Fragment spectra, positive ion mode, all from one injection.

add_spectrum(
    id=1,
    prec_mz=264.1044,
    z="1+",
    peaks=[(160.0756, 40, "C10H10NO+ (loss of C4H8OS)"), (171.1041, 303), (174.0912, 39), (187.0987, 11), (202.0682, 14), (203.0936, 108), (204.0477, 37), (205.0555, 332), (206.0591, 35), (218.0617, 13), (219.0711, 283), (220.0788, 999, "C12H14NOS+ (loss of C2H4O)"), (221.0823, 93), (236.0731, 29), (249.0818, 162), (250.0835, 18), (264.1049, 552, "C14H18NO2S+ precursor")]
)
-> Likely formula C14H17NO2S ([M+H]+, ion C14H18NO2S+). Likely class: Naphthalenes. Eluted at 2420 s.

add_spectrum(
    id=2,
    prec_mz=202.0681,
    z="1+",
    peaks=[(144.0808, 85, "C10H10N+ (loss of C2H2S)"), (145.0843, 6), (154.0649, 9, "C11H8N+ (loss of CH4S)"), (156.0810, 16, "C11H10N+ (loss of CH2S)"), (158.0966, 14, "C11H12N+ (loss of CS)"), (168.0807, 131, "C12H10N+ (loss of H2S)"), (169.0885, 64), (170.0927, 7), (187.0452, 23), (188.0525, 38, "C11H10NS+ (loss of CH2)"), (202.0684, 999, "C12H12NS+ precursor")]
)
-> Composition C12H12NS+; not identified further. Eluted at 2422 s.

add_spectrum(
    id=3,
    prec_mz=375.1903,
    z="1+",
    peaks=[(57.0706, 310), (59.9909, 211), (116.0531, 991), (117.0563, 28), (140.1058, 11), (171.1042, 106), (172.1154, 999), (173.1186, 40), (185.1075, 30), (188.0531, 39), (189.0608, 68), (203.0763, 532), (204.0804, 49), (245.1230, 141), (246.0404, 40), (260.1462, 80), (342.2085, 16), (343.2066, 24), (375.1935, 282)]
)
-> Not annotated. Eluted at 2427 s.

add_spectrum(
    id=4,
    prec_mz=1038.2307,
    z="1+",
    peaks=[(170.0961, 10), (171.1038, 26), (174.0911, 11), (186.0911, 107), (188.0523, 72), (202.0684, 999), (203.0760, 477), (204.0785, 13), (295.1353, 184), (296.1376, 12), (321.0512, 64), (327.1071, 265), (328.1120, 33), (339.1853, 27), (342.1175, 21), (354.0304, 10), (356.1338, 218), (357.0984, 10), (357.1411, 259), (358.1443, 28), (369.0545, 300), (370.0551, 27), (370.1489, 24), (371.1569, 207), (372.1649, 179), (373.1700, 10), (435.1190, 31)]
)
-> No confident match or formula. Eluted at 2423 s.

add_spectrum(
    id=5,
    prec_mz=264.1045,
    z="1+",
    peaks=[(82.0590, 28), (171.1041, 333), (174.0910, 41), (203.0944, 135), (204.0480, 39), (205.0554, 324), (219.0713, 288), (220.0789, 999, "C12H14NOS+ (loss of C2H4O)"), (220.8405, 26), (221.0821, 45), (249.0807, 180), (264.1051, 672, "C14H18NO2S+ precursor")]
)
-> Likely formula C14H17NO2S ([M+H]+, ion C14H18NO2S+). Likely class: Naphthalenes. Eluted at 2428 s.

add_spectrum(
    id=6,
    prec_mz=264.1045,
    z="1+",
    peaks=[(132.0809, 10), (160.0758, 32), (171.1042, 313), (172.1075, 24), (174.0131, 16), (174.0912, 53), (175.0990, 11), (187.0986, 26), (202.0687, 20), (203.0938, 131), (204.0481, 50, "C11H10NOS+ (loss of C3H8O)"), (205.0556, 351), (206.0594, 23), (218.0635, 15), (219.0712, 325), (220.0789, 999, "C12H14NOS+ (loss of C2H4O)"), (221.0821, 83), (236.0737, 32), (249.0816, 227), (250.0842, 19), (264.1050, 646, "C14H18NO2S+ precursor")]
)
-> Likely formula C14H17NO2S ([M+H]+, ion C14H18NO2S+). Likely class: Naphthalenes. Eluted at 2427 s.

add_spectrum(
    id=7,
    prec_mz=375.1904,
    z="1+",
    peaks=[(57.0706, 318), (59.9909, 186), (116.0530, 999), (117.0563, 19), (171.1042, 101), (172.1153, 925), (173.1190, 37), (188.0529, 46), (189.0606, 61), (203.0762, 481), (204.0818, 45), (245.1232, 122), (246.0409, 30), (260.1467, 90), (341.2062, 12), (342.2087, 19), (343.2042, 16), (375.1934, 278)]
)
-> No annotation. Eluted at 2421 s.

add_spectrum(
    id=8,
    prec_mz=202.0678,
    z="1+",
    peaks=[(144.0807, 87, "C10H10N+ (loss of C2H2S)"), (145.0840, 6), (154.0652, 11, "C11H8N+ (loss of CH4S)"), (156.0808, 14, "C11H10N+ (loss of CH2S)"), (158.0965, 18, "C11H12N+ (loss of CS)"), (168.0807, 152, "C12H10N+ (loss of H2S)"), (169.0885, 63), (186.0367, 7, "C11H8NS+ (loss of CH4)"), (187.0451, 26), (188.0528, 58, "C11H10NS+ (loss of CH2)"), (202.0684, 999, "C12H12NS+ precursor")]
)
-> Composition C12H12NS+; not identified further. Eluted at 2430 s.

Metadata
Source given for the study: environmental samples
Method: carbonyl derivatization
Data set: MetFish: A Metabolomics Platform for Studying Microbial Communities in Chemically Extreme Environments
